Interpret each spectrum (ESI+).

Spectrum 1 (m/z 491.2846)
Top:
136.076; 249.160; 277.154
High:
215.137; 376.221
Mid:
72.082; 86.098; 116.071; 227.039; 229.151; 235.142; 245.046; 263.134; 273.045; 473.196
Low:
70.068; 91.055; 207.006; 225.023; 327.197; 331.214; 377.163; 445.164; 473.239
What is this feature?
Likely formula C25H38N4O6 ([M+H]+, ion C25H39N4O6+). It comes off at 11.4 min.
Assigned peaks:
  376.221 C20H30N3O4+
  277.154 C15H21N2O3+
  263.134 C9H19N4O5+
  249.160 C14H21N2O2+
  136.076 C8H10NO+
  116.071 C5H10NO2+
Ranked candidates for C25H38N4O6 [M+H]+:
  CC(C)CC(N)C(=O)NC(Cc1ccc(O)cc1)C(=O)NC(C(=O)N1CCCC1C(=O)O)C(C)C (in silico), p=0.06
  CC(C)CC(NC(=O)C(N)Cc1ccc(O)cc1)C(=O)NC(C(=O)N1CCCC1C(=O)O)C(C)C (in silico), p=0.03
  CCC(C)C(N)C(=O)NC(Cc1ccc(O)cc1)C(=O)NC(C(=O)N1CCCC1C(=O)O)C(C)C (in silico), p=0.03
  other, p=0.88

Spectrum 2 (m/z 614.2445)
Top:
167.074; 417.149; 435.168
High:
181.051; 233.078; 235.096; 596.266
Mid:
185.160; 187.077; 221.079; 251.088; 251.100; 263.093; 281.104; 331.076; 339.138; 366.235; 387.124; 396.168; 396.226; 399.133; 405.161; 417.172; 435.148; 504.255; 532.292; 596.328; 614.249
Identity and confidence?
Composition C28H40NO14+; not identified further. It comes off at 11.4 min.
Assigned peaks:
  614.249 C28H40NO14+ precursor
  435.148 C18H27O12+
  417.172 C26H25O5+
  405.161 C14H29O13+
  396.226 C17H34NO9+
  396.168 C19H26NO8+
  281.104 C14H17O6+
  263.093 C14H15O5+
  235.096 C13H15O4+
  187.077 C12H11O2+
  181.051 C9H9O4+
  167.074 C12H9N+•

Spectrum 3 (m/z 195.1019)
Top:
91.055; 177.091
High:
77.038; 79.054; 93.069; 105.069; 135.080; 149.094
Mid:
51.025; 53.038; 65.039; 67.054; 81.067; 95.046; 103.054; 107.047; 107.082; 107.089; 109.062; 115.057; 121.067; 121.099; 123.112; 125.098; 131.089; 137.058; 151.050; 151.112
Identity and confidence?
Level 3: related to the [M+H]+ ion of Dihydroactinidiolide, CC1(C)CCCC2(C)OC(=O)C=C12, with +O -H2 (+13.9793 Da). So [M+H]+ of C11H14O3. Treat the relationship as a lead only. It comes off at 11.4 min.
Assigned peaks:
  177.091 C11H13O2+ (loss of H2O)
  151.112 C10H15O+ (loss of CO2)
  135.080 C9H11O+ (loss of C2H4O2)
  105.069 C8H9+ (loss of C3H6O3)
  103.054 C8H7+ (loss of C3H8O3)
  93.069 C7H9+
  91.055 C7H7+
  79.054 C6H7+
  77.038 C6H5+
  67.054 C5H7+
  65.039 C5H5+
  53.038 C4H5+

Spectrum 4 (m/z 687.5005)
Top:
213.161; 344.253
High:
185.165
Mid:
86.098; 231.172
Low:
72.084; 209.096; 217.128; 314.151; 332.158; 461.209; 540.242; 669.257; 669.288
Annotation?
Composition C34H67N6O8+; not identified further. Likely class: Polypeptides. It comes off at 11.5 min.
Assigned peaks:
  231.172 C11H23N2O3+
  213.161 C11H21N2O2+
  185.165 C10H21N2O+

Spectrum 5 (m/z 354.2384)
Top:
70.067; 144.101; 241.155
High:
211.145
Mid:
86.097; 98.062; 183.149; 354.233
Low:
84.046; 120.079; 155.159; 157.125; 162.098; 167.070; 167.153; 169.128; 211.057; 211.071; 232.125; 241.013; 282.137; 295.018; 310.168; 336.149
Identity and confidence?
Likely formula C18H31N3O4 ([M+H]+, ion C18H32N3O4+). It comes off at 11.5 min.
Assigned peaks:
  241.155 C12H21N2O3+
  211.145 C11H19N2O2+
  183.149 C10H19N2O+
  144.101 C7H14NO2+
  86.097 C5H12N+

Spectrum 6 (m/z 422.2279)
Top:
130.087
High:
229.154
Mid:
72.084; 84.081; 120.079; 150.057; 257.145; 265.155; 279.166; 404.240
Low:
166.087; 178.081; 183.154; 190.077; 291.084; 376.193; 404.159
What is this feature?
Likely formula C21H31N3O6 ([M+H]+, ion C21H32N3O6+). It comes off at 11.5 min.
Assigned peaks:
  265.155 C14H21N2O3+
  229.154 C11H21N2O3+
  130.087 C6H12NO2+
  84.081 C5H10N+

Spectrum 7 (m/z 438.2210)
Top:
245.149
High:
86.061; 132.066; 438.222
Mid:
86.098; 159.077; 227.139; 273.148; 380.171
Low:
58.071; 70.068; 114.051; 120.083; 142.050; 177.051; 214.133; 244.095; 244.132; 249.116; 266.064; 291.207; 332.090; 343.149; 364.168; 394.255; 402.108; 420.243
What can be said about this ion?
Likely formula C21H31N3O7 ([M+H]+, ion C21H32N3O7+). It comes off at 11.5 min.
Assigned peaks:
  438.222 C21H32N3O7+ precursor
  380.171 C19H26NO7+ (loss of C2H6N2)
  245.149 C11H21N2O4+
  227.139 C11H19N2O3+
  159.077 C6H11N2O3+
  132.066 C5H10NO3+
  86.098 C5H12N+
  86.061 C4H8NO+

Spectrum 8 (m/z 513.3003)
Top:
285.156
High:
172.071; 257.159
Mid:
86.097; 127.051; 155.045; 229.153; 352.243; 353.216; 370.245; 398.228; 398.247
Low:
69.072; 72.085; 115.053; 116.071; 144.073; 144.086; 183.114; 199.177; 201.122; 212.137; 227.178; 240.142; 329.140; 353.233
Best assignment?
Likely formula C23H40N6O7 ([M+H]+, ion C23H41N6O7+). It comes off at 11.5 min.
Assigned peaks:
  398.228 C19H32N3O6+
  370.245 C17H32N5O4+
  353.216 C12H29N6O6+
  285.156 C12H21N4O4+
  257.159 C6H21N6O5+
  212.137 C5H18N5O4+
  183.114 C9H15N2O2+
  172.071 C6H10N3O3+
  155.045 C6H7N2O3+
  127.051 C5H7N2O2+
  86.097 C5H12N+

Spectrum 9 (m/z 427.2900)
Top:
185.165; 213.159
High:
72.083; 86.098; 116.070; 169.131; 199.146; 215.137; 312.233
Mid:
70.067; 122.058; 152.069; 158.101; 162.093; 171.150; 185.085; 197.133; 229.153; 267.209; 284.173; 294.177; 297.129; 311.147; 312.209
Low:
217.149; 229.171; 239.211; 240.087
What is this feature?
Likely formula C21H38N4O5 ([M+H]+, ion C21H39N4O5+). It comes off at 11.5 min.
Assigned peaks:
  312.233 C19H28N4+•
  312.209 C19H26N3O+
  267.209 C15H27N2O2+
  240.087 C11H14NO5+
  229.171 C15H21N2+
  213.159 C11H21N2O2+
  199.146 C10H19N2O2+
  197.133 C15H17+
  185.165 C10H21N2O+
  171.150 C9H19N2O+
  162.093 C10H12NO+
Ranked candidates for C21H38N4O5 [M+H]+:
  CC(C)CC(N)C(=O)NC(C(=O)NC(C(=O)N1CCCC1C(=O)O)C(C)C)C(C)C (in silico), p=0.05
  CCC(C)C(N)C(=O)NC(C(=O)NC(C(=O)N1CCCC1C(=O)O)C(C)C)C(C)C (in silico), p=0.05
  other, p=0.90

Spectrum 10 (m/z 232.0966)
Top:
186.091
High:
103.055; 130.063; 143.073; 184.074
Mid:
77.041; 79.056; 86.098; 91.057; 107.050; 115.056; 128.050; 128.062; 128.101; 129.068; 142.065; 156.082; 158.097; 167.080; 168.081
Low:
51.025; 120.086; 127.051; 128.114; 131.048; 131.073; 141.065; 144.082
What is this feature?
Formula only (level 4): C13H13NO3, [M+H]+. It comes off at 11.6 min.
Assigned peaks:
  186.091 C12H12NO+ (loss of CH2O2)
  168.081 C12H10N+ (loss of CH2O2 + H2O)
  158.097 C11H12N+ (loss of C2H2O3)
  156.082 C11H10N+ (loss of C2H4O3)
  143.073 C10H9N+•
  142.065 C10H8N+ (loss of C3H6O3)
  128.050 C9H6N+
  107.050 C7H7O+
  103.055 C8H7+

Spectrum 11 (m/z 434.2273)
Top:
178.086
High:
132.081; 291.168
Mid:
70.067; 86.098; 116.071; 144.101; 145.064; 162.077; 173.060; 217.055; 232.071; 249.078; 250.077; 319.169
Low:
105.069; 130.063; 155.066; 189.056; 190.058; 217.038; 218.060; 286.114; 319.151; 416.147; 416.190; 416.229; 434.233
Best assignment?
Likely formula C22H31N3O6 ([M+H]+, ion C22H32N3O6+). It comes off at 11.6 min.
Assigned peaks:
  434.233 C22H32N3O6+ precursor
  232.071 C11H10N3O3+
  189.056 C11H9O3+
  178.086 C10H12NO2+
  173.060 C11H9O2+
  162.077 C6H12NO4+
  155.066 C3H11N2O5+
  145.064 C10H9O+
  144.101 C7H14NO2+
  132.081 C9H10N+
  116.071 C5H10NO2+

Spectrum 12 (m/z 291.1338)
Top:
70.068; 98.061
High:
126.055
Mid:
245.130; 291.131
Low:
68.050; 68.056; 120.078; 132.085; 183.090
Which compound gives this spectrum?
Likely formula C15H18N2O4 ([M+H]+, ion C15H19N2O4+). It comes off at 11.6 min.
Assigned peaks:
  245.130 C14H17N2O2+ (loss of CH2O2)
  126.055 C6H8NO2+
  98.061 C5H8NO+
Ranked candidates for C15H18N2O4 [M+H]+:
  O=CN1CCCC1C(=O)NC(Cc1ccccc1)C(=O)O (in silico), p=0.19
  O=C(CN1CCCC1=O)NC(Cc1ccccc1)C(=O)O, p=0.14
  other, p=0.67

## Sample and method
Source given for the study: vinegar
Instrument: Agilent 5977B,  TripleTOF5600
Material: commercial vinegar
Dataset: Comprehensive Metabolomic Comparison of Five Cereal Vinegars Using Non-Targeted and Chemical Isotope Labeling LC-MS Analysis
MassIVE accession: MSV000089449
